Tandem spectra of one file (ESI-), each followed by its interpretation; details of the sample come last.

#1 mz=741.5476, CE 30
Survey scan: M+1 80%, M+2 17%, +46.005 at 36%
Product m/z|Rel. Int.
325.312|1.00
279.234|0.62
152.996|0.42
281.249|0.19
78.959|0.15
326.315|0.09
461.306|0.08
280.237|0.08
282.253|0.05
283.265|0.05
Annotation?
Fragments are those of a phosphatidic acid. Mass fits PA 18:2_21:0, C42H79O8P, as [M-H]-. Observed at 7.1 min.
Peak assignments: 78.959: O3P- | 152.996: C3H6O5P- | 279.234: C18H31O2- | 281.249: C18H33O2- | 283.265: C18H35O2- | 325.312: C21H41O2- | 461.306: C24H46O6P-

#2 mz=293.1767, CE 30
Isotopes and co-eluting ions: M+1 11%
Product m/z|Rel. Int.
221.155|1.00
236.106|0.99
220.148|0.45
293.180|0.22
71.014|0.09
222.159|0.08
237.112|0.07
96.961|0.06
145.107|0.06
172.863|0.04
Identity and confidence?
Ion formula C17H25O4-; adduct and structure open. Observed at 7.1 min.
Peak assignments: 71.014: C3H3O2- | 220.148: C14H20O2-• | 221.155: C14H21O2- | 236.106: C13H16O4-•

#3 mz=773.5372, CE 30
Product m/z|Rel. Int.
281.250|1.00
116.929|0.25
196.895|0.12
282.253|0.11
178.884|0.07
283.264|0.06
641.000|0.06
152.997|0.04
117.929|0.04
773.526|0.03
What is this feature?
Ion formula C42H78O10P-; adduct and structure open. Class: Glycerophospholipids. Observed at 7.1 min.
Peak assignments: 152.997: C3H6O5P- | 281.250: C18H33O2- | 283.264: C18H35O2-

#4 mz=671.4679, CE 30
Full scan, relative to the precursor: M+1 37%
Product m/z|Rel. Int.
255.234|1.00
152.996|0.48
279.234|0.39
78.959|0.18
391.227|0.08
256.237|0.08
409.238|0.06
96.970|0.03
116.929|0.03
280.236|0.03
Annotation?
Head-group and chain ions give phosphatidic acid: PA 16:0_18:2, C37H69O8P, [M-H]-. Chain lengths come from the fragments; sn-positions and double-bond positions are open. Observed at 7.1 min.
Peak assignments: 78.959: O3P- | 152.996: C3H6O5P- | 255.234: C16H31O2- | 279.234: C18H31O2- | 391.227: C19H36O6P- | 409.238: C19H38O7P-

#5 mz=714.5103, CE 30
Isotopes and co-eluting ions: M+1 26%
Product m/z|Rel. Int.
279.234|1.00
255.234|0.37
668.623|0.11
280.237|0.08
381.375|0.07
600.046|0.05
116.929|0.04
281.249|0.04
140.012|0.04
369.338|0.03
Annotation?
Level 3: PE 16:0_18:2 | C39H74NO8P | [M-H]-. Chain lengths come from the fragments; sn-positions and double-bond positions are open. Observed at 7.1 min.
Peak assignments: 255.234: C16H31O2- | 279.234: C18H31O2- | 281.249: C18H33O2- | 381.375: C25H49O2-

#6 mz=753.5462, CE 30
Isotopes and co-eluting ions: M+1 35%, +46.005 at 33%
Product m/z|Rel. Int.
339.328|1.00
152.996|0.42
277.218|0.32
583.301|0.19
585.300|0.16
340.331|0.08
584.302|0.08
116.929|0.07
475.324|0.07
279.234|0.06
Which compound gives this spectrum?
phosphatidic acid; PA 18:3_22:0; C43H79O8P; [M-H]-. Observed at 7.1 min.
Peak assignments: 152.996: C3H6O5P- | 277.218: C18H29O2- | 279.234: C18H31O2- | 339.328: C22H43O2-

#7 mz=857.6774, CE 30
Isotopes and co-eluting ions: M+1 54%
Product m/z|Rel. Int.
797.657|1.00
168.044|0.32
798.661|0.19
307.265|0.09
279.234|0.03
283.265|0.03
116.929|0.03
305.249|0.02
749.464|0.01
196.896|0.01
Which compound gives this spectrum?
Lipid: SM 42:2;O2 (C47H93N2O6P, [M+HCOO]-). Observed at 7.1 min.
Peak assignments: 168.044: C4H11NO4P- | 307.265: C20H35O2- | 797.657: C46H90N2O6P-

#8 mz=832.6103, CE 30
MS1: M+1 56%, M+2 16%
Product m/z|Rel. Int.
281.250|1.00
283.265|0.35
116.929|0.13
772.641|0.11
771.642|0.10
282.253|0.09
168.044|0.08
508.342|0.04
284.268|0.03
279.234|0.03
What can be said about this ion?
Lipid PC 36:1 (C44H86NO8P, [M+HCOO]-); chains and positions are not fixed. Observed at 7.1 min.
Peak assignments: 168.044: C4H11NO4P- | 281.250: C18H33O2- | 283.265: C18H35O2- | 508.342: C25H51NO7P-

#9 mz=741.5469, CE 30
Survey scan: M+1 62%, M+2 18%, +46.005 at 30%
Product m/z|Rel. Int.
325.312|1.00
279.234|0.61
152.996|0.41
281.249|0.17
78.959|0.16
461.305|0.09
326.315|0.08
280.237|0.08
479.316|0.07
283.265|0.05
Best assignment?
Lipid: PA 18:2_21:0 (C42H79O8P, [M-H]-). Observed at 7.1 min.
Peak assignments: 78.959: O3P- | 152.996: C3H6O5P- | 279.234: C18H31O2- | 281.249: C18H33O2- | 283.265: C18H35O2- | 325.312: C21H41O2- | 461.305: C24H46O6P- | 479.316: C24H48O7P-

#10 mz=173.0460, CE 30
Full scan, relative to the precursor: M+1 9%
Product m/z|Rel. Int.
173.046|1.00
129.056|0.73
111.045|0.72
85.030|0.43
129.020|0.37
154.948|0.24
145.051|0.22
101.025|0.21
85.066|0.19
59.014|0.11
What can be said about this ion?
Likely formula C7H10O5 ([M-H]-, ion C7H9O5-). Observed at 7.1 min.
Peak assignments: 59.014: C2H3O2- | 85.030: C4H5O2- | 85.066: C5H9O- | 101.025: C4H5O3- | 111.045: C6H7O2- | 129.020: C5H5O4- | 129.056: C6H9O3- | 145.051: C6H9O4- | 173.046: C7H9O5- precursor
Candidates for C7H10O5 [M-H]-, with the chance of each: 2-Oxoheptanedioic acid, O=C(O)CCCCC(=O)C(=O)O 0.30 | C=C(C(=O)O)C(O)CCC(=O)O (in silico) 0.05 | 2-(2-oxoethyl)pentanedioic acid, O=CCC(CCC(=O)O)C(=O)O 0.04 | O=C(O)CCC1OC(=O)CC1O (in silico) 0.03 | other 0.58

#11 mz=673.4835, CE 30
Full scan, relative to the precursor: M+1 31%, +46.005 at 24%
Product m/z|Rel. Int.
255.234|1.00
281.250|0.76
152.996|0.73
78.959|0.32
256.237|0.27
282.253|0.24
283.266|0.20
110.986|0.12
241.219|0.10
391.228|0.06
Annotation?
Fragments are those of a phosphatidic acid. Mass fits PA 16:0_18:1, C37H71O8P, as [M-H]-. Double-bond positions are not determined. Observed at 7.2 min.
Peak assignments: 78.959: O3P- | 110.986: CH4O4P- | 152.996: C3H6O5P- | 241.219: C15H29O2- | 255.234: C16H31O2- | 281.250: C18H33O2- | 283.266: C18H35O2- | 391.228: C19H36O6P-

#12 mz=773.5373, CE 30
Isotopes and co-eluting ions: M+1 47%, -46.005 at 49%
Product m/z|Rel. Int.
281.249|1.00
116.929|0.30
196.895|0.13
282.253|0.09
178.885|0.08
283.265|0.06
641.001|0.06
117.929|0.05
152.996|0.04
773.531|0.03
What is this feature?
Fragments are those of a phosphatidylglycerol (or its isomer BMP). Mass fits PG 18:1_18:1, C42H79O10P, as [M-H]-. Chain lengths come from the fragments; sn-positions and double-bond positions are open. Observed at 7.2 min.
Peak assignments: 152.996: C3H6O5P- | 281.249: C18H33O2- | 283.265: C18H35O2- | 773.531: C42H78O10P- precursor

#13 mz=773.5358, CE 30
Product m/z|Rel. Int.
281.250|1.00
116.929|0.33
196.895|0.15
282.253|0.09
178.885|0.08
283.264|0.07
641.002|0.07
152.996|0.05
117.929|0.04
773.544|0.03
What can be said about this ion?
Ion formula C42H78O10P-; adduct and structure open. Class: Glycerophospholipids. Another ion of the same compound would help confirm this. Observed at 7.2 min.
Peak assignments: 152.996: C3H6O5P- | 281.250: C18H33O2- | 283.264: C18H35O2- | 773.544: C42H78O10P- precursor

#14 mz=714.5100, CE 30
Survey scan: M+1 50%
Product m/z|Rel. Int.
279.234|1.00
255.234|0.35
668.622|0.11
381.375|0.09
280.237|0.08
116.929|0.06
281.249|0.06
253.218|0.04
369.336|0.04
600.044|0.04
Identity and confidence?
Level 3: PE 16:0_18:2 | C39H74NO8P | [M-H]-. Observed at 7.2 min.
Peak assignments: 253.218: C16H29O2- | 255.234: C16H31O2- | 279.234: C18H31O2- | 281.249: C18H33O2- | 381.375: C25H49O2-

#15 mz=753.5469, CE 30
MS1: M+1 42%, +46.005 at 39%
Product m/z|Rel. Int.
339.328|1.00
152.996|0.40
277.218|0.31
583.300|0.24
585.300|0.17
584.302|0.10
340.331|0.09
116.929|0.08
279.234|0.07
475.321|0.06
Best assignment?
Fragments are those of a phosphatidic acid. Mass fits PA 18:3_22:0, C43H79O8P, as [M-H]-. Observed at 7.2 min.
Peak assignments: 152.996: C3H6O5P- | 277.218: C18H29O2- | 279.234: C18H31O2- | 339.328: C22H43O2- | 475.321: C25H48O6P-

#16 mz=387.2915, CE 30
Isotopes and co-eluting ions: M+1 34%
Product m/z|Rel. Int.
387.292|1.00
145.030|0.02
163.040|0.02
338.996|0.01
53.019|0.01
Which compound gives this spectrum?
Likely formula C25H40O3 ([M-H]-, ion C25H39O3-). Class: Cinnamic acids and derivatives. Observed at 7.2 min.
Peak assignments: 145.030: C9H5O2- | 163.040: C9H7O3- | 387.292: C25H39O3- precursor
Candidates for C25H40O3 [M-H]-, with the chance of each: Hexadecyl 3-(4-hydroxyphenyl)prop-2-enoate, CCCCCCCCCCCCCCCCOC(=O)C=Cc1ccc(O)cc1 0.44 | CCCCCCCCCCCCCCCCOC(=O)C=Cc1cccc(O)c1 (in silico) 0.03 | other 0.53

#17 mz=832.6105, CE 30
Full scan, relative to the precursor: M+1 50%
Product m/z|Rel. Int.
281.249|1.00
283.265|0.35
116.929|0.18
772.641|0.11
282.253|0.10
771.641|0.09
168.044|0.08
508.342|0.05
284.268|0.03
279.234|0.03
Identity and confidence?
Lipid PC 36:1 (C44H86NO8P, [M+HCOO]-); chains and positions are not fixed. Observed at 7.2 min.
Peak assignments: 168.044: C4H11NO4P- | 281.249: C18H33O2- | 283.265: C18H35O2- | 508.342: C25H51NO7P-

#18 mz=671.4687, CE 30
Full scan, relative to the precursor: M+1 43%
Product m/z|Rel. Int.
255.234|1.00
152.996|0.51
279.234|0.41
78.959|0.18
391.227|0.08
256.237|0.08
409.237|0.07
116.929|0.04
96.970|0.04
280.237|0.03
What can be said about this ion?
Level 3: PA 16:0_18:2 | C37H69O8P | [M-H]-. Observed at 7.2 min.
Peak assignments: 78.959: O3P- | 152.996: C3H6O5P- | 255.234: C16H31O2- | 279.234: C18H31O2- | 391.227: C19H36O6P- | 409.237: C19H38O7P-

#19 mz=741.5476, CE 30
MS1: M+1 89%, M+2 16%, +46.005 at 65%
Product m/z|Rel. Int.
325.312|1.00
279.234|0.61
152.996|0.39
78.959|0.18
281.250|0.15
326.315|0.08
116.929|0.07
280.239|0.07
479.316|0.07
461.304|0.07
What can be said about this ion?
Fragments are those of a phosphatidic acid. Mass fits PA 18:2_21:0, C42H79O8P, as [M-H]-. Observed at 7.2 min.
Peak assignments: 78.959: O3P- | 152.996: C3H6O5P- | 279.234: C18H31O2- | 281.250: C18H33O2- | 325.312: C21H41O2- | 461.304: C24H46O6P- | 479.316: C24H48O7P-

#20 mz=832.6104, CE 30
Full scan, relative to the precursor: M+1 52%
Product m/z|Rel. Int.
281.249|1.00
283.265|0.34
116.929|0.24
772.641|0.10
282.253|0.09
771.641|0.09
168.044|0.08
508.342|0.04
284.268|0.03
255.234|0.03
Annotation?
Lipid PC 36:1 (C44H86NO8P, [M+HCOO]-); chains and positions are not fixed. Observed at 7.3 min.
Peak assignments: 168.044: C4H11NO4P- | 281.249: C18H33O2- | 283.265: C18H35O2- | 508.342: C25H51NO7P-

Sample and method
Source: Acinetobacter johnsonii
Instrument: Thermo Orbitrap Exploris 120
Preparation in this study: Milk culture extracted with methanol and methyl tert-butyl ether, filtered 0.22 um; reversed-phase UHPLC (HSS T3) on Orbitrap, full scan m/z 70-1050, positive and negative ESI; Compound Discoverer.
Material: sterilized milk culture
Method: negative ion mode
Group: psychrophile
Treatment: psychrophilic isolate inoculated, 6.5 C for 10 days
Strain: isolate F22
Dataset: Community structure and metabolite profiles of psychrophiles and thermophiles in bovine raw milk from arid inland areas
